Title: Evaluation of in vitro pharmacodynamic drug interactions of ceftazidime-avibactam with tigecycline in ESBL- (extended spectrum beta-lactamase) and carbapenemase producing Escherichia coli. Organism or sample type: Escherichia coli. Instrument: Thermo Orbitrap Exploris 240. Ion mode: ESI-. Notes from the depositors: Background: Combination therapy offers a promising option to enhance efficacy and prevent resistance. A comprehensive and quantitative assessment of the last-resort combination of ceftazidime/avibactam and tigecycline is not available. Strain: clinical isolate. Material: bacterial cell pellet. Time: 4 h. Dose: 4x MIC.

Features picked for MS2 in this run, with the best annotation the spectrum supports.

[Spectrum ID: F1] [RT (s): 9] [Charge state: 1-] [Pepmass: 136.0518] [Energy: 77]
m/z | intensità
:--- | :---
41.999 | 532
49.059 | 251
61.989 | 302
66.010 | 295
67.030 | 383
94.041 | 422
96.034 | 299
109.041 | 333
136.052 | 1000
Ion formula C6H6N3O-; adduct and structure open. Confidence 1.00.
Peak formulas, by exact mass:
41.999 = CNO- (C5H6N2 lost)
67.030 = C3H3N2- (C3H3NO lost)
94.041 = C4H4N3- (C2H2O lost)
96.034 = C4H4N2O-•
109.041 = C5H5N2O- (HCN lost)
136.052 = precursor

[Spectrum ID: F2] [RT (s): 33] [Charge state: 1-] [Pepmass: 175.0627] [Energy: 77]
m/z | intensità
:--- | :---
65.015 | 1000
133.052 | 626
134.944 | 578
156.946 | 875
Ion formula C8H7N4O-; adduct and structure open. Confidence 0.93.
Peak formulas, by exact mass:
65.015 = C3HN2-
133.052 = C6H5N4- (C2H2O lost)

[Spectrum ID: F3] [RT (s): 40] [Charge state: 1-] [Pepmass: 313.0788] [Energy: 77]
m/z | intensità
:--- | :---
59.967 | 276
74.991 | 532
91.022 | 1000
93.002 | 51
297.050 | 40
Ion C11H21O6S2-; neutral C11H22O6S2, RDBE 1; structure open.
Peak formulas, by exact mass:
74.991 = C2H3OS-
91.022 = C3H7OS-
93.002 = C2H5O2S-

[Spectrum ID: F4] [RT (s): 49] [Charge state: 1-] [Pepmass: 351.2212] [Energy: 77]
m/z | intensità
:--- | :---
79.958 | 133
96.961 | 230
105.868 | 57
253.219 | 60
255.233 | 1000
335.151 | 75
Ion formula C17H35O5S-; adduct and structure open. Likely class: Organic sulfonic acids and derivatives. Another ion of the same compound would help confirm this. Confidence 0.97.
Peak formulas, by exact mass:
96.961 = HO4S-
255.233 = C16H31O2- (CH4O3S lost)

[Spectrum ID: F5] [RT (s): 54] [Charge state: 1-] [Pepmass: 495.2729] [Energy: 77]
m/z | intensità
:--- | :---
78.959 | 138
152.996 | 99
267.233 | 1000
[M-H]- of LPG 17:1, C23H45O9P (rule-based lipid annotation).
Peak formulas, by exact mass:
78.959 = O3P-
152.996 = C3H6O5P-
267.233 = C17H31O2-

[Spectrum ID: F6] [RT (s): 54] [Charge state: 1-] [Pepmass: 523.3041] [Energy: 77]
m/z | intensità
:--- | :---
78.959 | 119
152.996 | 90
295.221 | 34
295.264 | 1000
Lipid: LPG 19:1 (C25H49O9P, [M-H]-).
Peak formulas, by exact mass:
78.959 = O3P-
152.996 = C3H6O5P-
295.264 = C19H35O2-

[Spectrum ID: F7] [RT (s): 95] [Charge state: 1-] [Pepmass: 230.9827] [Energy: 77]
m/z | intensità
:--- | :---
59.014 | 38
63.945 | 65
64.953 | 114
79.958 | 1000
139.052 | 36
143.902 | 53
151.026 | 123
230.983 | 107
C5H11O4S3-; most likely C5H12O4S3 as [M-H]-. No structure assigned. Likely class: Sulfenyl compounds. Confidence 1.00.
Peak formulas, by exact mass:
64.953 = HS2-
151.026 = C5H11OS2- (SO3 lost)
230.983 = precursor

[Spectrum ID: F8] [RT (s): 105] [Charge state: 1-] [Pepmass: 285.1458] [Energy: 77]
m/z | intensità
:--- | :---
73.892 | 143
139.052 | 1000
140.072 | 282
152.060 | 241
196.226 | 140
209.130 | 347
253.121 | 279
C13H21N2O5-; most likely C13H22N2O5 as [M-H]-. No structure assigned. Likely class: Carboxylic acids and derivatives. Confidence 0.99.
Peak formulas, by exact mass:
139.052 = C6H7N2O2-
140.072 = C7H10NO2-
152.060 = C7H8N2O2-•
209.130 = C11H17N2O2- (C2H4O3 lost)

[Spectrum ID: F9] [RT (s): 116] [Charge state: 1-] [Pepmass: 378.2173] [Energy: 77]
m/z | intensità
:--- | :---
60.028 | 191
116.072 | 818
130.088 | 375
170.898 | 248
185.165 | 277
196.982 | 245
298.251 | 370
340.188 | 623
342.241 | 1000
C17H33ClN3O4-; most likely C17H33N3O4 as [M+Cl]-. No structure assigned. Confidence 0.94.
Peak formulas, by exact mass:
116.072 = C5H10NO2-
130.088 = C6H12NO2-
185.165 = C10H21N2O-
298.251 = C16H32N3O2- (CHClO2 lost)
342.241 = C17H32N3O4- (HCl lost)

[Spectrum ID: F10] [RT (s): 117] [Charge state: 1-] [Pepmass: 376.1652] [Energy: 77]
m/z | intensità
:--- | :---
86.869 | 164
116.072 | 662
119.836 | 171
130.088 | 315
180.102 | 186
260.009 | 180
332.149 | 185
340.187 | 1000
C16H27ClN3O5-; most likely C16H27N3O5 as [M+Cl]-. No structure assigned. Another ion of the same compound would help confirm this. Confidence 0.91.
Peak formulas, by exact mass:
116.072 = C5H10NO2-
130.088 = C6H12NO2-
180.102 = C10H14NO2-
340.187 = C16H26N3O5- (HCl lost)

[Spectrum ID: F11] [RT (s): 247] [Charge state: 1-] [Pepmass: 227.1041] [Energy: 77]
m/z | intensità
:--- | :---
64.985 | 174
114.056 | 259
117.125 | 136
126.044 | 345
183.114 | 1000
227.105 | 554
C10H15N2O4-; most likely C10H16N2O4 as [M-H]-. No structure assigned. Confidence 0.93.
Peak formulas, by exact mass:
114.056 = C5H8NO2-
126.044 = C5H6N2O2-•
183.114 = C9H15N2O2- (CO2 lost)
227.105 = precursor

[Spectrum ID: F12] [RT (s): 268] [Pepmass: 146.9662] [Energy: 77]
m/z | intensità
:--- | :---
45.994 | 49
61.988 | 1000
No annotation.

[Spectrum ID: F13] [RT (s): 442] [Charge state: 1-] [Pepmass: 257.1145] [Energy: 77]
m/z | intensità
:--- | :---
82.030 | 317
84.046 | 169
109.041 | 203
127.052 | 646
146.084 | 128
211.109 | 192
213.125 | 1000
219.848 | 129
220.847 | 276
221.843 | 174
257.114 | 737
Ion formula C11H17N2O5-; adduct and structure open. Likely class: Carboxylic acids and derivatives. Confidence 1.00.
Peak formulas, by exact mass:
82.030 = C4H4NO-
84.046 = C4H6NO-
109.041 = C5H5N2O-
127.052 = C5H7N2O2-
211.109 = C10H15N2O3- (CH2O2 lost)
213.125 = C10H17N2O3- (CO2 lost)
257.114 = precursor

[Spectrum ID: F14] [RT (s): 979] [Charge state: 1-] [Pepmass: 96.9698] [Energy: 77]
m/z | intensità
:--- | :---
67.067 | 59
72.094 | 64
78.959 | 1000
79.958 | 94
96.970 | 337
Ion formula CH2ClO3-; adduct and structure open. Confidence 0.90.
Structure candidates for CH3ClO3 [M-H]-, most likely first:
chloromethanetriol, OC(O)(O)Cl (37%)
something else (63%)
Peak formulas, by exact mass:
78.959 = CClO2- (H2O lost)
96.970 = precursor
